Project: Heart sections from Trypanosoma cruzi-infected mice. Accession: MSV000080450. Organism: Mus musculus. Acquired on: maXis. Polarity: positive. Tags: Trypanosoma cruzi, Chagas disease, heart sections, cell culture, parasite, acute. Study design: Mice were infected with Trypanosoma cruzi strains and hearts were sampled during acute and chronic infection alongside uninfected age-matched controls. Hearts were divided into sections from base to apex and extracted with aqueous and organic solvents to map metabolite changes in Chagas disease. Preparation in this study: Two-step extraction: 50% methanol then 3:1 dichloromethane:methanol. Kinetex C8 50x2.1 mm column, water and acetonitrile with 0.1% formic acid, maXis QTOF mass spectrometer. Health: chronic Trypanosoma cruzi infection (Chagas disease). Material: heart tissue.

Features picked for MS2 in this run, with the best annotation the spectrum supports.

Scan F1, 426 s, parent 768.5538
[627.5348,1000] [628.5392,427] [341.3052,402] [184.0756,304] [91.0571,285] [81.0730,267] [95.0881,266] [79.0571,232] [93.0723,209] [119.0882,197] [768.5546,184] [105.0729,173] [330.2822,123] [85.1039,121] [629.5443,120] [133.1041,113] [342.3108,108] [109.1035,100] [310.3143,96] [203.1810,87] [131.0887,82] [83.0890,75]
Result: The ion is C43H79NO8P+. Class: Glycerophospholipids.
Fragment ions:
768.5546 C43H79NO8P+ (precursor)
627.5348 C41H71O4+
341.3052 C21H41O3+
330.2822 C22H36NO+
203.1810 C15H23+

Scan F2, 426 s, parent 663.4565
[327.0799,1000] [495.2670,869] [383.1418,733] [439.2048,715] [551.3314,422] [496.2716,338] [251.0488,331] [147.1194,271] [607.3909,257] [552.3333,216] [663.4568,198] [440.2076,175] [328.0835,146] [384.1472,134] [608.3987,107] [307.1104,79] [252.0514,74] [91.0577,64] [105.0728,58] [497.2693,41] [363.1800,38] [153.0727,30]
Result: [M+H]+ of C42H63O4P. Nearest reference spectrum Tris(2,4-di-tert-butylphenyl)phosphate, C(C)(C)(C)c1ccc(OP(=O)(Oc2ccc(C(C)(C)C)cc2C(C)(C)C)Oc2ccc(C(C)(C)C)cc2C(C)(C)C)c(C(C)(C)C)c1; the fit is partial, so an isomer is as likely. Belongs to Organic phosphoric acids and derivatives.
Fragment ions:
663.4568 C42H64O4P+ (precursor)
607.3909 C38H56O4P+
551.3314 C34H48O4P+
495.2670 C30H40O4P+
439.2048 C26H32O4P+
383.1418 C22H24O4P+

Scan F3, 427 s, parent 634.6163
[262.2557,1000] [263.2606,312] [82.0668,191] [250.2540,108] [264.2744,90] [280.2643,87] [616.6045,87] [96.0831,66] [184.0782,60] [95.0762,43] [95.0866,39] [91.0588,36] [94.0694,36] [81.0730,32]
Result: Ion C41H80NO3+, likely [M+H]+ of C41H79NO3; structure open. Class: Fatty Acyls.
Fragment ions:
616.6045 C41H78NO2+
280.2643 C18H34NO+
262.2557 C18H32N+
250.2540 C17H32N+
82.0668 C5H8N+

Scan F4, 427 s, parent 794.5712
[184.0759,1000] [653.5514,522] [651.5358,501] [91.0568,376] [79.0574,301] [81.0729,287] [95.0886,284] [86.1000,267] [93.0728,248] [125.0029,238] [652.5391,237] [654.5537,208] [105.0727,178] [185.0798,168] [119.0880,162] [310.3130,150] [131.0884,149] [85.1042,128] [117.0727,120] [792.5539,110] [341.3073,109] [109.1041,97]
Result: The ion is C45H81NO8P+. Class: Glycerophospholipids.
Fragment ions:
653.5514 C43H73O4+
341.3073 C21H41O3+
310.3130 C20H40NO+

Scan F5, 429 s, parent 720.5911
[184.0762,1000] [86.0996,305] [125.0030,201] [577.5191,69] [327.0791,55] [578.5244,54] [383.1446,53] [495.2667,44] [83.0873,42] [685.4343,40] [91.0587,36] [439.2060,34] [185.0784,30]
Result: The ion is C40H83NO7P+. Class: Glycerophospholipids.
Fragment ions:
578.5244 C33H73NO4P+
577.5191 C37H69O4+
83.0873 C6H11+

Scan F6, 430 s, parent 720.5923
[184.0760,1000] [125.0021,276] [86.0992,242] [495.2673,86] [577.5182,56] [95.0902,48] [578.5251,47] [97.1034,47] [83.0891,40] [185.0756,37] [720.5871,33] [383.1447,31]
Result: Lipid: PC O-32:0 (C40H82NO7P, [M+H]+). Sum composition; the individual chains are not resolved.
Fragment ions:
578.5251 C33H73NO4P+
577.5182 C37H69O4+

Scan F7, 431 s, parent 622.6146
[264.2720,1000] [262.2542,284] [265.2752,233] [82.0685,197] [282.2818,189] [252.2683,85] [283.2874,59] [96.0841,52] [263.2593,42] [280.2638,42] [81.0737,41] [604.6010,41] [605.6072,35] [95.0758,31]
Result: Fragments are those of a ceramide. Mass fits Cer 18:1;O2/22:0, C40H79NO3, as [M+H]+.
Fragment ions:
604.6010 C40H78NO2+
282.2818 C18H36NO+
280.2638 C18H34NO+
262.2542 C18H32N+
252.2683 C17H34N+

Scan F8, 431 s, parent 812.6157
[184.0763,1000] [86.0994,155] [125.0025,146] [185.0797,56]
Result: [M+H]+ of PC 38:3, C46H86NO8P.

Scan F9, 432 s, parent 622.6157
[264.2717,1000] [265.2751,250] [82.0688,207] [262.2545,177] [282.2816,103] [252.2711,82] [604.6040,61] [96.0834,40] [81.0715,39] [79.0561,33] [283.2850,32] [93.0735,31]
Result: ceramide; Cer 18:1;O2/22:0; C40H79NO3; [M+H]+. Double-bond positions are not determined.
Fragment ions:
604.6040 C40H78NO2+
282.2816 C18H36NO+
264.2717 C18H34N+
262.2545 C18H32N+
252.2711 C17H34N+

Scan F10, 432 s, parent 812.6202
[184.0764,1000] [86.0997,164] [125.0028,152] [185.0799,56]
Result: [M+H]+ of PC 38:3, C46H86NO8P.

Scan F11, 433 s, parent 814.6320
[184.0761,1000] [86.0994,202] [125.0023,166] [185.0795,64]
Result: [M+H]+ of PC 38:2, C46H88NO8P (rule-based lipid annotation). Sum composition; the individual chains are not resolved.

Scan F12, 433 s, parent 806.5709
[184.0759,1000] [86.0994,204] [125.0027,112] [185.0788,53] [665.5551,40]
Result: Fragments are those of a phosphatidylcholine. Mass fits PC 38:6, C46H80NO8P, as [M+H]+. Sum composition; the individual chains are not resolved.

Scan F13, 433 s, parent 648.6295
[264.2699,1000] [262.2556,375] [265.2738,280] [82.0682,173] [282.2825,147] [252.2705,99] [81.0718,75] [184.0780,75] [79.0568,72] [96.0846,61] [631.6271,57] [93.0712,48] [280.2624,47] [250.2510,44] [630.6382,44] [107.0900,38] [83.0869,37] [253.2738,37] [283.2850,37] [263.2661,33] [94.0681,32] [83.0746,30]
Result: Lipid: Cer 42:2;O2 (C42H81NO3, [M+H]+).
Fragment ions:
282.2825 C18H36NO+
280.2624 C18H34NO+
264.2699 C18H34N+
262.2556 C18H32N+
252.2705 C17H34N+
250.2510 C17H32N+
93.0712 C7H9+

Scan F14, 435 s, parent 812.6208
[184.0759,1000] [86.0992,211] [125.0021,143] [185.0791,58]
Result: Lipid: PC 38:3 (C46H86NO8P, [M+H]+).

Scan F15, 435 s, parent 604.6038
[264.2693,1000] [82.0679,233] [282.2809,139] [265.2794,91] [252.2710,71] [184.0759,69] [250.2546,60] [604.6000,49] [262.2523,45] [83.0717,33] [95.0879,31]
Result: Level 3: Cer 18:1;O2/22:0 | C40H79NO3 | [M+H-H2O]+. Double-bond positions are not determined.
Fragment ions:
604.6000 C40H78NO2+ (precursor)
282.2809 C18H36NO+
264.2693 C18H34N+
262.2523 C18H32N+
252.2710 C17H34N+
250.2546 C17H32N+

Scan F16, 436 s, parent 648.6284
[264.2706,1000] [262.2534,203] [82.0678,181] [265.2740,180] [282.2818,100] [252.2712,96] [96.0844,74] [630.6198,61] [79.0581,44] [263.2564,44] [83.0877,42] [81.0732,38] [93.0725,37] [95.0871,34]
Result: Cer 18:1;O2/24:1, C42H81NO3, [M+H]+; ceramide by its class-specific fragments. Double-bond positions are not determined.
Fragment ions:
630.6198 C42H80NO2+
282.2818 C18H36NO+
264.2706 C18H34N+
262.2534 C18H32N+
252.2712 C17H34N+

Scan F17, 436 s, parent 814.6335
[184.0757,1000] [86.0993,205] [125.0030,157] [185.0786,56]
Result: Fragments are those of a phosphatidylcholine. Mass fits PC 38:2, C46H88NO8P, as [M+H]+. Only the total of carbons and double bonds is known.

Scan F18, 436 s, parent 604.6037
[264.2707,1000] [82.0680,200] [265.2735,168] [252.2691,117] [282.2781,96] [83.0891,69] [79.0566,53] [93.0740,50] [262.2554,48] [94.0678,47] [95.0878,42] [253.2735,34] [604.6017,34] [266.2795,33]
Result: Level 3: Cer 18:1;O2/22:0 | C40H79NO3 | [M+H-H2O]+. Double-bond positions are not determined.
Fragment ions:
604.6017 C40H78NO2+ (precursor)
282.2781 C18H36NO+
264.2707 C18H34N+
262.2554 C18H32N+
252.2691 C17H34N+

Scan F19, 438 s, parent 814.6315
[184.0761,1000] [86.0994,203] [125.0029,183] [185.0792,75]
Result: Fragments are those of a phosphatidylcholine. Mass fits PC 38:2, C46H88NO8P, as [M+H]+. Sum composition; the individual chains are not resolved.

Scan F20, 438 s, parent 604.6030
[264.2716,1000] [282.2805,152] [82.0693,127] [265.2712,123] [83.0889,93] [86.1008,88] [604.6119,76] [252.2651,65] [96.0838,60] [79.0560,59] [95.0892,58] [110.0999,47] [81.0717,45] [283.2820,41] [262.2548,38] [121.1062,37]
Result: Lipid: Cer 18:1;O2/22:0 (C40H79NO3, [M+H-H2O]+). Double-bond positions are not determined.
Fragment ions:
282.2805 C18H36NO+
264.2716 C18H34N+
81.0717 C6H9+
79.0560 C6H7+

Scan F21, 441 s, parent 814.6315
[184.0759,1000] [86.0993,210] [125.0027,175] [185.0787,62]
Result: PC 38:2, C46H88NO8P, [M+H]+; phosphatidylcholine by its class-specific fragments. Sum composition; the individual chains are not resolved.

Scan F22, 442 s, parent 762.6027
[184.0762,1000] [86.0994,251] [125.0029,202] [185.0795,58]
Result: [M+H]+ of PC 34:0, C42H84NO8P.

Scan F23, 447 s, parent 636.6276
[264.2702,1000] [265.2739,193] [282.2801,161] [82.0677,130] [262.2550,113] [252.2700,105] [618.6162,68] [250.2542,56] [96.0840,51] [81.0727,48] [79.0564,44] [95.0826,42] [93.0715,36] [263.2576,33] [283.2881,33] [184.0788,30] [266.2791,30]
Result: Head-group and chain ions give ceramide: Cer 18:1;O2/23:0, C41H81NO3, [M+H]+.
Fragment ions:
618.6162 C41H80NO2+
282.2801 C18H36NO+
264.2702 C18H34N+
262.2550 C18H32N+
252.2700 C17H34N+
250.2542 C17H32N+

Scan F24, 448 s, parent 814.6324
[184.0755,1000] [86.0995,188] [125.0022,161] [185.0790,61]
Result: PC 38:2, C46H88NO8P, [M+H]+; phosphatidylcholine by its class-specific fragments.

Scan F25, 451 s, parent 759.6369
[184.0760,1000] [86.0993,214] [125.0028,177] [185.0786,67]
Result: Fragments are those of a sphingomyelin. Mass fits SM 38:1;O2, C43H87N2O6P, as [M+H]+. Sum composition; the individual chains are not resolved.
